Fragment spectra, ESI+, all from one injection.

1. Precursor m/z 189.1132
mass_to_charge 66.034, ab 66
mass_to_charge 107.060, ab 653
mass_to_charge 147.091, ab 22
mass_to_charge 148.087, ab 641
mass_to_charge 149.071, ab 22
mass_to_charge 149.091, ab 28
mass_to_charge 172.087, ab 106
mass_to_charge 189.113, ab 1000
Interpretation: The ion is C10H13N4+. Confidence 0.99. RT = 11.8 min.
Peak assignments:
- 189.113 C10H13N4+ precursor
- 172.087 C10H10N3+ (NH3 lost)
- 148.087 C8H10N3+ (C2H3N lost)
- 107.060 C6H7N2+ (C4H6N2 lost)
- 66.034 C4H4N+ (C6H9N3 lost)

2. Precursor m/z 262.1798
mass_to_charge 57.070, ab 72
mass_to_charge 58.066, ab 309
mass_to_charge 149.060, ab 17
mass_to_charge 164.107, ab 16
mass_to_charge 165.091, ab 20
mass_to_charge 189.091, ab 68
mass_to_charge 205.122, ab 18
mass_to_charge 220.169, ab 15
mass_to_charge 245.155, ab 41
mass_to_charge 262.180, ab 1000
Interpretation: The ion is C16H24NO2+. Confidence 1.00. RT = 11.8 min.
Peak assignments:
- 262.180 C16H24NO2+ precursor
- 245.155 C16H21O2+ (NH3 lost)
- 220.169 C14H22NO+ (C2H2O lost)
- 205.122 C13H17O2+ (C3H7N lost)
- 189.091 C12H13O2+ (C4H11N lost)
- 165.091 C10H13O2+ (C6H11N lost)
- 164.107 C10H14NO+ (C6H10O lost)
- 149.060 C9H9O2+ (C7H15N lost)
- 58.066 C3H8N+
- 57.070 C4H9+

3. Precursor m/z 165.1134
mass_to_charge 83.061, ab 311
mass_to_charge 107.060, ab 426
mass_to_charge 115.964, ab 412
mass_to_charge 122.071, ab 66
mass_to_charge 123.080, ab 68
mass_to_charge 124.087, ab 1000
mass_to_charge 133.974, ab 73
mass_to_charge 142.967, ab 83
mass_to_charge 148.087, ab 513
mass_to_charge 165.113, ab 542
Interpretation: Tentative composition C8H13N4+. Confidence 0.88. RT = 8.8 min.
Peak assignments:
- 165.113 C8H13N4+ precursor
- 148.087 C8H10N3+ (NH3 lost)
- 124.087 C6H10N3+ (C2H3N lost)
- 122.071 C6H8N3+ (C2H5N lost)
- 107.060 C6H7N2+ (C2H6N2 lost)
- 83.061 C4H7N2+ (C4H6N2 lost)

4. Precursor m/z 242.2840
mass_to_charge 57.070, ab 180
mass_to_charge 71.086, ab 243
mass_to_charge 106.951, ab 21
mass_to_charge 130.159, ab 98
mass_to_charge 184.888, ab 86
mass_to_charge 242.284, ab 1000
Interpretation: The ion is C16H36N+. Likely class: Organonitrogen compounds. Confidence 1.00. RT = 11.9 min.
Peak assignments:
- 242.284 C16H36N+ precursor
- 130.159 C8H20N+ (C8H16 lost)
- 71.086 C5H11+ (C11H25N lost)
- 57.070 C4H9+ (C12H27N lost)

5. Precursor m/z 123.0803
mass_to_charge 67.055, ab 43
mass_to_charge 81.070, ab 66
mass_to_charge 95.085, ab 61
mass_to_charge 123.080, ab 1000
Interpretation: C8H11O+; most likely C8H10O as [M+H]+. No structure assigned. Confidence 0.96. RT = 9.7 min.
Peak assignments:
- 123.080 C8H11O+ precursor
- 95.085 C7H11+ (CO lost)
- 81.070 C6H9+ (C2H2O lost)
- 67.055 C5H7+ (C3H4O lost)
Possible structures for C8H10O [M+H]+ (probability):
- 4-Ethylphenol, CCc1ccc(O)cc1 18%
- 2-Phenylethanol, OCCc1ccccc1 4%
- 2-Ethylphenol, CCc1ccccc1O 3%
- 2-Methylbenzyl alcohol, Cc1ccccc1CO 3%
- none of these 72%

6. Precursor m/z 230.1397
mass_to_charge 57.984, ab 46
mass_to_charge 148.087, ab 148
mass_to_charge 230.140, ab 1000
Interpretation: The ion is C12H16N5+. Another ion of the same compound would help confirm this. Confidence 0.96. RT = 11.7 min.
Peak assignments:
- 230.140 C12H16N5+ precursor
- 148.087 C8H10N3+ (C4H6N2 lost)

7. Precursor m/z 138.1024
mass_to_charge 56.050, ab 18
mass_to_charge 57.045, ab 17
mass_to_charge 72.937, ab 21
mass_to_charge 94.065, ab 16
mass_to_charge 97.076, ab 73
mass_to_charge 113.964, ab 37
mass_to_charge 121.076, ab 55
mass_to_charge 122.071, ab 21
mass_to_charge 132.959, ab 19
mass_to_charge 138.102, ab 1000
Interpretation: The ion is C7H12N3+. Confidence 0.97. RT = 11.8 min.
Peak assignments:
- 138.102 C7H12N3+ precursor
- 122.071 C6H8N3+ (CH4 lost)
- 121.076 C7H9N2+ (NH3 lost)
- 97.076 C5H9N2+ (C2H3N lost)
- 94.065 C6H8N+ (CH4N2 lost)
- 57.045 C2H5N2+ (C5H7N lost)
- 56.050 C3H6N+ (C4H6N2 lost)

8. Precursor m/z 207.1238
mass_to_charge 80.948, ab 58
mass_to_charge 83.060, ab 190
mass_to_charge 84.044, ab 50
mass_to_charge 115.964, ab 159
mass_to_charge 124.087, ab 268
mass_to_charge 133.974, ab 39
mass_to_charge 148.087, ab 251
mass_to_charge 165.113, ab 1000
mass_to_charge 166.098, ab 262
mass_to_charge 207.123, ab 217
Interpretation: The ion is C10H15N4O+. Confidence 1.00. RT = 11.8 min.
Peak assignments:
- 207.123 C10H15N4O+ precursor
- 166.098 C8H12N3O+ (C2H3N lost)
- 165.113 C8H13N4+ (C2H2O lost)
- 148.087 C8H10N3+ (C2H5NO lost)
- 124.087 C6H10N3+ (C4H5NO lost)
- 84.044 C4H6NO+ (C6H9N3 lost)
- 83.060 C4H7N2+ (C6H8N2O lost)

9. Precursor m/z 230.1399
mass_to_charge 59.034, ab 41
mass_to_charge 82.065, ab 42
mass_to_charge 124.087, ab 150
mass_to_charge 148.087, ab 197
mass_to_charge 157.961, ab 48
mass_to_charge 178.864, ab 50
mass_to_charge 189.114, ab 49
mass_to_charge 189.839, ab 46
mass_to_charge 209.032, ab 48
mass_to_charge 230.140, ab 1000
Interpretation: The ion is C12H16N5+. Likely class: Diazines. Confidence 0.99. RT = 8.8 min.
Peak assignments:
- 230.140 C12H16N5+ precursor
- 189.114 C10H13N4+ (C2H3N lost)
- 148.087 C8H10N3+ (C4H6N2 lost)
- 124.087 C6H10N3+ (C6H6N2 lost)
- 82.065 C5H8N+ (C7H8N4 lost)

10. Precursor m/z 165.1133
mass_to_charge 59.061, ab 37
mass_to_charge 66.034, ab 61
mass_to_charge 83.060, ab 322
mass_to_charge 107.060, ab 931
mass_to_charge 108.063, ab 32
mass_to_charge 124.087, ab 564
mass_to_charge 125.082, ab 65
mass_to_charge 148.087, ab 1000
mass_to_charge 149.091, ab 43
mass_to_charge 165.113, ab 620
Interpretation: The ion is C8H13N4+. Confidence 1.00. RT = 11.8 min.
Peak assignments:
- 165.113 C8H13N4+ precursor
- 148.087 C8H10N3+ (NH3 lost)
- 125.082 C5H9N4+ (C3H4 lost)
- 124.087 C6H10N3+ (C2H3N lost)
- 107.060 C6H7N2+ (C2H6N2 lost)
- 83.060 C4H7N2+ (C4H6N2 lost)
- 66.034 C4H4N+ (C4H9N3 lost)

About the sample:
Acquired on: Q Exactive
Run type: blank
Dataset: Bacterial inhibitory zone exp 20190118
Keywords: bacteria
